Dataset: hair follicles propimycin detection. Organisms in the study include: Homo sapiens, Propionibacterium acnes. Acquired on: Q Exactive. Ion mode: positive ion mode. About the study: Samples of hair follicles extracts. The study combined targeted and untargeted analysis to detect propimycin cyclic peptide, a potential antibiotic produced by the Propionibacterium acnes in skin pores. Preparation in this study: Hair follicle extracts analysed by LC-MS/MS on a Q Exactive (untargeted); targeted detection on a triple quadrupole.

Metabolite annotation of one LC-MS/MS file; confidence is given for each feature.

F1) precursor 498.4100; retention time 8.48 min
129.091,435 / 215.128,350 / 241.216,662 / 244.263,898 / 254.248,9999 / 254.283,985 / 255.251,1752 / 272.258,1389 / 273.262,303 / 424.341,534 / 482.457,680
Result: No annotation.

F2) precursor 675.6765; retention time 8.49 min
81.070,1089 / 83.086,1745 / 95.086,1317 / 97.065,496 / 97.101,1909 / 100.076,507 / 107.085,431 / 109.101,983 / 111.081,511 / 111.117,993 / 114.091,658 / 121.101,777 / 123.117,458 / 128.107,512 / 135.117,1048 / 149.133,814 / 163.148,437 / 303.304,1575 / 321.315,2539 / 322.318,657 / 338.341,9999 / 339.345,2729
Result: The ion is C44H87N2O2+. Class: Fatty Acyls.
Peaks:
- 338.341: C22H44NO+
- 321.315: C22H41O+
- 303.304: C22H39+
- 163.148: C12H19+
- 149.133: C11H17+
- 135.117: C10H15+
- 128.107: C7H14NO+
- 123.117: C9H15+
- 121.101: C9H13+
- 114.091: C6H12NO+
- 111.117: C8H15+
- 111.081: C7H11O+
- 109.101: C8H13+
- 107.085: C8H11+
- 100.076: C5H10NO+
- 97.101: C7H13+
- 97.065: C6H9O+
- 95.086: C7H11+
- 83.086: C6H11+
- 81.070: C6H9+

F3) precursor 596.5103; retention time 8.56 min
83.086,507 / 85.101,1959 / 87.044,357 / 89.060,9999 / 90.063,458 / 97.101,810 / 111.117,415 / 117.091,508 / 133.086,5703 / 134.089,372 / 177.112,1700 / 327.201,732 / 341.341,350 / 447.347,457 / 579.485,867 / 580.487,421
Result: Ion C32H70NO8+, likely [M+NH4]+ of C32H66O8; structure open. Class: Organooxygen compounds.
Structure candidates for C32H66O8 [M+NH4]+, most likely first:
- CCCCCCCCCCCCCCCCCCOCCOCCOCCOCCOCCOCCOCCO: 51%
- something else: 49%
Peaks:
- 579.485: C32H67O8+
- 327.201: C14H31O8+
- 117.091: C6H13O2+
- 111.117: C8H15+
- 97.101: C7H13+
- 85.101: C6H13+
- 83.086: C6H11+

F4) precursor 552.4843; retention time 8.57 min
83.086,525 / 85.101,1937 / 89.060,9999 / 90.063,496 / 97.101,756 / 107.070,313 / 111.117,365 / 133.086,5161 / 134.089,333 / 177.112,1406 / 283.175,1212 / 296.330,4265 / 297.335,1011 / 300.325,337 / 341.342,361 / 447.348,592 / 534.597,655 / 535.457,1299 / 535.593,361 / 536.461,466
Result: The ion is C30H66NO7+. Class: Organooxygen compounds.
Peaks:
- 535.457: C30H63O7+
- 296.330: C20H42N+
- 283.175: C12H27O7+
- 97.101: C7H13+
- 85.101: C6H13+
- 83.086: C6H11+

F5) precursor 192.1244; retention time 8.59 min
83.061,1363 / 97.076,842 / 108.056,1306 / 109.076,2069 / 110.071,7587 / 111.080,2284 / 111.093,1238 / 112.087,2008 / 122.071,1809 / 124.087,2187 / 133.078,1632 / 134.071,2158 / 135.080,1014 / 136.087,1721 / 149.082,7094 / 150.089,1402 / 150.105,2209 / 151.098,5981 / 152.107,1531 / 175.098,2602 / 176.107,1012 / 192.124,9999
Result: The ion is C9H14N5+.
Peaks:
- 192.124: C9H14N5+ precursor
- 175.098: C9H11N4+
- 151.098: C7H11N4+
- 149.082: C7H9N4+
- 136.087: C7H10N3+
- 134.071: C7H8N3+
- 124.087: C6H10N3+
- 122.071: C6H8N3+
- 112.087: C5H10N3+
- 110.071: C5H8N3+
- 109.076: C6H9N2+
- 108.056: C5H6N3+
- 97.076: C5H9N2+
- 83.061: C4H7N2+

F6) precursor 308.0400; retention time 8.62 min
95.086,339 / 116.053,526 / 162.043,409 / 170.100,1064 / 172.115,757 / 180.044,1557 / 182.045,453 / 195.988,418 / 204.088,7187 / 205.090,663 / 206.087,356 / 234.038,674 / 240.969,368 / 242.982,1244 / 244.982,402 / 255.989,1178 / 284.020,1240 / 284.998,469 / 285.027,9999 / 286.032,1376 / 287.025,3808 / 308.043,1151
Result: No confident match or formula.

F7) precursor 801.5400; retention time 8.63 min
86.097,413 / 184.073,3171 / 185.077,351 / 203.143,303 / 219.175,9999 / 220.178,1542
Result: Unknown.

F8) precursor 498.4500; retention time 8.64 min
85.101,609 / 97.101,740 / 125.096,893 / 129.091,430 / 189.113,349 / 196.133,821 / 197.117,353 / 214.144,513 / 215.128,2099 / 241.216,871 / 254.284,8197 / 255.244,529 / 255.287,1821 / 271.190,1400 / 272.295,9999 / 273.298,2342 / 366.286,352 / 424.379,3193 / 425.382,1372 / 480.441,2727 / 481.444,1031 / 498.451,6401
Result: The ion is C30H60NO4+. Class: Fatty Acyls.
Peaks:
- 498.451: C30H60NO4+ precursor
- 480.441: C30H58NO3+
- 424.379: C26H50NO3+
- 272.295: C17H38NO+
- 271.190: C15H27O4+
- 254.284: C17H36N+
- 241.216: C15H29O2+
- 215.128: C11H19O4+
- 214.144: C11H20NO3+
- 196.133: C11H18NO2+
- 129.091: C7H13O2+
- 125.096: C8H13O+
- 97.101: C7H13+
- 85.101: C6H13+

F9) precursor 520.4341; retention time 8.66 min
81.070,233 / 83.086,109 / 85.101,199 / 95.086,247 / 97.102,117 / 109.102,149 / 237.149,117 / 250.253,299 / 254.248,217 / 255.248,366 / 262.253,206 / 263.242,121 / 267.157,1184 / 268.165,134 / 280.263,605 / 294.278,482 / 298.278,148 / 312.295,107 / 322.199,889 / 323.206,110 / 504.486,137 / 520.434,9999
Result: The ion is C30H59NNaO4+. Class: Fatty Acyls. This ion alone may not settle the call.
Peaks:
- 520.434: C30H59NNaO4+ precursor
- 322.199: C16H29NNaO4+
- 267.157: C13H24NaO4+
- 262.253: C18H32N+
- 254.248: C16H32NO+
- 250.253: C17H32N+
- 237.149: C14H21O3+
- 97.102: C7H13+
- 95.086: C7H11+
- 85.101: C6H13+
- 83.086: C6H11+
- 81.070: C6H9+

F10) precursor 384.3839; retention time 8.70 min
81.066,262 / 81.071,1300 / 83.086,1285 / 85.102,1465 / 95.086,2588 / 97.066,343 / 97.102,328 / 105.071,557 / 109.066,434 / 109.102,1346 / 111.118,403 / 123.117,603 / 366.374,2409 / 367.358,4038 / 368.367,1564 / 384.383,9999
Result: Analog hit: Arachidoyl Ethanolamide | CCCCCCCCCCCCCCCCCCCC(=O)NCCO | [M+H]+ | delta +28.0313 | +C2H4. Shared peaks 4, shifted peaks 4. Formula C24H49NO2, [M+H]+. The formula is firmer than the structure.
Peaks:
- 384.383: C24H50NO2+ precursor
- 367.358: C24H47O2+
- 366.374: C24H48NO+
- 123.117: C9H15+
- 111.118: C8H15+
- 97.102: C7H13+
- 95.086: C7H11+
- 85.102: C6H13+
- 83.086: C6H11+
- 81.071: C6H9+

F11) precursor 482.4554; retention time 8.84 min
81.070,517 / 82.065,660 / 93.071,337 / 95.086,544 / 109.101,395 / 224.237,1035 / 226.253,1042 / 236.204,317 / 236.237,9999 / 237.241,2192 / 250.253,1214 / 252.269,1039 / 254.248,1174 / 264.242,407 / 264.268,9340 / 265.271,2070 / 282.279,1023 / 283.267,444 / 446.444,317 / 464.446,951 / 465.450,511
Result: Level 3: Cer 30:1;O2 | C30H59NO3 | [M+H]+.
Peaks:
- 464.446: C30H58NO2+
- 282.279: C18H36NO+
- 264.268: C18H34N+
- 254.248: C16H32NO+
- 252.269: C17H34N+
- 250.253: C17H32N+
- 236.237: C16H30N+
- 226.253: C15H32N+
- 224.237: C15H30N+
- 95.086: C7H11+
- 82.065: C5H8N+
- 81.070: C6H9+

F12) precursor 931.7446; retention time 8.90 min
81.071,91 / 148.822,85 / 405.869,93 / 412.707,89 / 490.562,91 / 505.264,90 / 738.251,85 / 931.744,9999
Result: Unknown.

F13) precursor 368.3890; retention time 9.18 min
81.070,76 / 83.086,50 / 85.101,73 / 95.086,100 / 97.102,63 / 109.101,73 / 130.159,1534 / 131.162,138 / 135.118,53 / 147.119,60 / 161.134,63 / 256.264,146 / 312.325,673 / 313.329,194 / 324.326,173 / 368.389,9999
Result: Ion C24H50NO+, likely [M+H]+ of C24H49NO; structure open. Class: Fatty Acyls.
Structure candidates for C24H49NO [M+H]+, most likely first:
- N,N-dibutylhexadecanamide, CCCCCCCCCCCCCCCC(=O)N(CCCC)CCCC: 29%
- CCCCCCCCCCCCCCCC(=O)N(CC(C)C)CC(C)C (in silico): 10%
- something else: 61%
Peaks:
- 368.389: C24H50NO+ precursor
- 324.326: C21H42NO+
- 312.325: C20H42NO+
- 256.264: C16H34NO+
- 130.159: C8H20N+
- 109.101: C8H13+
- 97.102: C7H13+
- 95.086: C7H11+
- 85.101: C6H13+
- 81.070: C6H9+

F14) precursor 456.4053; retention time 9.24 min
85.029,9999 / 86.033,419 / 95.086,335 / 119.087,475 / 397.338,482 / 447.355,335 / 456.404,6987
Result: The ion is C27H54NO4+. Class: Fatty Acyls.
Peaks:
- 456.404: C27H54NO4+ precursor
- 85.029: C4H5O2+

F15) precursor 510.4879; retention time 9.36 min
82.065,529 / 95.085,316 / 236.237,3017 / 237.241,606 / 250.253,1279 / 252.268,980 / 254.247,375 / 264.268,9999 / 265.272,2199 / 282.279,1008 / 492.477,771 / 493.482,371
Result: Fragments are those of a ceramide. Mass fits Cer 32:1;O2, C32H63NO3, as [M+H]+.
Peaks:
- 492.477: C32H62NO2+
- 282.279: C18H36NO+
- 264.268: C18H34N+
- 252.268: C17H34N+
- 250.253: C17H32N+
- 236.237: C16H30N+
- 82.065: C5H8N+

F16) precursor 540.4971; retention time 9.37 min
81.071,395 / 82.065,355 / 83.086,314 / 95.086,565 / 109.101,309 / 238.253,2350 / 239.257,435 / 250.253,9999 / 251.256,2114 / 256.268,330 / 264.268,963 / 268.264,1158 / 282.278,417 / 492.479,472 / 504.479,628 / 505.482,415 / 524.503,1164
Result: The ion is C33H66NO4+.
Peaks:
- 504.479: C33H62NO2+
- 492.479: C32H62NO2+
- 282.278: C18H36NO+
- 268.264: C17H34NO+
- 264.268: C18H34N+
- 250.253: C17H32N+
- 238.253: C16H32N+
- 95.086: C7H11+

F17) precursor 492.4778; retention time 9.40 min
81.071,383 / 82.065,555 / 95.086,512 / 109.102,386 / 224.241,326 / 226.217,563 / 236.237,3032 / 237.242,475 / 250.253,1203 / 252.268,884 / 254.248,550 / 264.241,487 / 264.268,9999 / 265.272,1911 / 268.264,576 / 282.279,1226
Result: ceramide; Cer 32:1;O2; C32H63NO3; [M+H-H2O]+.
Peaks:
- 282.279: C18H36NO+
- 268.264: C17H34NO+
- 264.268: C18H34N+
- 254.248: C16H32NO+
- 252.268: C17H34N+
- 250.253: C17H32N+
- 236.237: C16H30N+
- 226.217: C14H28NO+
- 95.086: C7H11+
- 82.065: C5H8N+

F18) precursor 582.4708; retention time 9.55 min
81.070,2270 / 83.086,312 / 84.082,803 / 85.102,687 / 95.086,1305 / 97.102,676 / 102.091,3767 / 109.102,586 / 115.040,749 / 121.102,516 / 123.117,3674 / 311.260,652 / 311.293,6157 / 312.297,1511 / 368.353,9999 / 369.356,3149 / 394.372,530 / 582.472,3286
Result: The ion is C34H64NO6+.
Peaks:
- 582.472: C34H64NO6+ precursor
- 368.353: C23H46NO2+
- 311.293: C20H39O2+
- 123.117: C9H15+
- 102.091: C5H12NO+
- 97.102: C7H13+
- 95.086: C7H11+
- 85.102: C6H13+
- 84.082: C5H10N+
- 81.070: C6H9+

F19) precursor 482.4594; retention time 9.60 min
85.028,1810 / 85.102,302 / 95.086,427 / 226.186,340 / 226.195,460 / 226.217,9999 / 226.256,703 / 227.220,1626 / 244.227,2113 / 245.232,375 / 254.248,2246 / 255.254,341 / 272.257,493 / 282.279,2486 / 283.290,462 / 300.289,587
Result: Ion C30H60NO3+, likely [M+H]+ of C30H59NO3; structure open. Class: Fatty Acyls.
Structure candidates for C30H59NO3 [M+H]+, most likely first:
- CCCCCCCCCCCCCCCC(=O)OCCNC(=O)CCCCCCCCCCC (in silico): 16%
- something else: 84%
Peaks:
- 300.289: C18H38NO2+
- 282.279: C18H36NO+
- 272.257: C16H34NO2+
- 254.248: C16H32NO+
- 244.227: C14H30NO2+
- 226.217: C14H28NO+
- 95.086: C7H11+
- 85.028: C4H5O2+

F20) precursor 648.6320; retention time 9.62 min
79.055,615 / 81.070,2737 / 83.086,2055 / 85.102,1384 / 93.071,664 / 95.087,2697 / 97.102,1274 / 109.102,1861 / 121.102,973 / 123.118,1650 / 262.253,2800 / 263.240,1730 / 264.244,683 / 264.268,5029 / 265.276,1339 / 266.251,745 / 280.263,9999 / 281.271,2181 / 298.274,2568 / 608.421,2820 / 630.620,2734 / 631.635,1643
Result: Level 3: Cer 42:2;O2 | C42H81NO3 | [M+H]+.
Peaks:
- 630.620: C42H80NO2+
- 298.274: C18H36NO2+
- 280.263: C18H34NO+
- 264.268: C18H34N+
- 262.253: C18H32N+
- 121.102: C9H13+
- 95.087: C7H11+
- 93.071: C7H9+
- 85.102: C6H13+
- 83.086: C6H11+
- 81.070: C6H9+
- 79.055: C6H7+

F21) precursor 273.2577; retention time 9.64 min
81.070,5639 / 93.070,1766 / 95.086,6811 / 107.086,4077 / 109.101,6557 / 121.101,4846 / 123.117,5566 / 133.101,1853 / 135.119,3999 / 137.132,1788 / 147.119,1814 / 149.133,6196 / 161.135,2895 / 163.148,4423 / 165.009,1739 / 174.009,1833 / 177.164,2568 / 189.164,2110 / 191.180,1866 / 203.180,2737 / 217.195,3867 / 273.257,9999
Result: The ion is C20H33+.
Peaks:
- 273.257: C20H33+ precursor
- 217.195: C16H25+
- 203.180: C15H23+
- 191.180: C14H23+
- 189.164: C14H21+
- 177.164: C13H21+
- 163.148: C12H19+
- 149.133: C11H17+
- 137.132: C10H17+
- 133.101: C10H13+
- 123.117: C9H15+
- 121.101: C9H13+
- 109.101: C8H13+
- 107.086: C8H11+
- 95.086: C7H11+
- 93.070: C7H9+
- 81.070: C6H9+

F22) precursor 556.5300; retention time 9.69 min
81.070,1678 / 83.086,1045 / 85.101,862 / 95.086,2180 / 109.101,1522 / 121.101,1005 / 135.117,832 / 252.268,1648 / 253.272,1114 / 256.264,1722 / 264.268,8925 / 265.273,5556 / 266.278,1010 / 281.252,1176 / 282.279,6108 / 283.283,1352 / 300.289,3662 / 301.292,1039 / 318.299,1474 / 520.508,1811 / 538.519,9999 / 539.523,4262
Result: The ion is C34H70NO4+. Class: Sphingolipids.
Peaks:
- 538.519: C34H68NO3+
- 520.508: C34H66NO2+
- 318.299: C18H40NO3+
- 300.289: C18H38NO2+
- 282.279: C18H36NO+
- 264.268: C18H34N+
- 256.264: C16H34NO+
- 252.268: C17H34N+
- 135.117: C10H15+
- 121.101: C9H13+
- 109.101: C8H13+
- 95.086: C7H11+
- 85.101: C6H13+
- 83.086: C6H11+
- 81.070: C6H9+

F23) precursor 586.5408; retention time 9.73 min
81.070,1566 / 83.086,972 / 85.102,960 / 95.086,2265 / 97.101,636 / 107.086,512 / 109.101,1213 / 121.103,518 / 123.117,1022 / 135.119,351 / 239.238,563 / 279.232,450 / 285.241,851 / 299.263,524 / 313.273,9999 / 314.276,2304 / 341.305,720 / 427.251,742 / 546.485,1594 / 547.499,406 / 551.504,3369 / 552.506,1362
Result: Level 3: DG 16:0_16:0 | C35H68O5 | [M+NH4]+.
Peaks:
- 551.504: C35H67O4+
- 341.305: C21H41O3+
- 313.273: C19H37O3+
- 285.241: C17H33O3+
- 279.232: C18H31O2+
- 239.238: C16H31O+
- 123.117: C9H15+
- 109.101: C8H13+
- 107.086: C8H11+
- 97.101: C7H13+
- 95.086: C7H11+
- 85.102: C6H13+
- 83.086: C6H11+
- 81.070: C6H9+

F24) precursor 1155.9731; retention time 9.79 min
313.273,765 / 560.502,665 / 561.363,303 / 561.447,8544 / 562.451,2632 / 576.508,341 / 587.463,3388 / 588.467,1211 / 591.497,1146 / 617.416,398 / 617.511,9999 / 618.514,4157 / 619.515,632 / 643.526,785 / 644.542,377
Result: Not annotated.

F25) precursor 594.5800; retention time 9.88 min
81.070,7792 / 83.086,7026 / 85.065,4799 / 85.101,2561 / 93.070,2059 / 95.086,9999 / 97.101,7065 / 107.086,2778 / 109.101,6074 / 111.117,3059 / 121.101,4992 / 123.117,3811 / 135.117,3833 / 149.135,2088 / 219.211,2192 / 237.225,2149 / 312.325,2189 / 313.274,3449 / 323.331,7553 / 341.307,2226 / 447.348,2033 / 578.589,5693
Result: C38H76NO3+ fits the precursor and fragments; [M+H]+ of C38H75NO3. Structure not assigned.
Peaks:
- 341.307: C21H41O3+
- 323.331: C22H43O+
- 313.274: C19H37O3+
- 312.325: C20H42NO+
- 219.211: C16H27+
- 135.117: C10H15+
- 123.117: C9H15+
- 121.101: C9H13+
- 111.117: C8H15+
- 109.101: C8H13+
- 107.086: C8H11+
- 97.101: C7H13+
- 95.086: C7H11+
- 93.070: C7H9+
- 85.101: C6H13+
- 85.065: C5H9O+
- 83.086: C6H11+
- 81.070: C6H9+

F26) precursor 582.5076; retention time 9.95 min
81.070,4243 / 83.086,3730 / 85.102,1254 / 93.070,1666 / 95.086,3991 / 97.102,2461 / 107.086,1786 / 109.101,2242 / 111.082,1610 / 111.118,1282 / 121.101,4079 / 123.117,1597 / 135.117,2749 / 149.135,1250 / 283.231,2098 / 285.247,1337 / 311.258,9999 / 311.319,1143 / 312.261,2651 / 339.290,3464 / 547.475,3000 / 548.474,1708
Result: The ion is C35H68NO5+. Class: Glycerolipids.
Peaks:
- 547.475: C35H63O4+
- 339.290: C21H39O3+
- 311.258: C19H35O3+
- 285.247: C20H31N+•
- 283.231: C20H29N+•
- 135.117: C10H15+
- 123.117: C9H15+
- 121.101: C9H13+
- 109.101: C8H13+
- 107.086: C8H11+
- 95.086: C7H11+
- 93.070: C7H9+
- 85.102: C6H13+
- 83.086: C6H11+
- 81.070: C6H9+
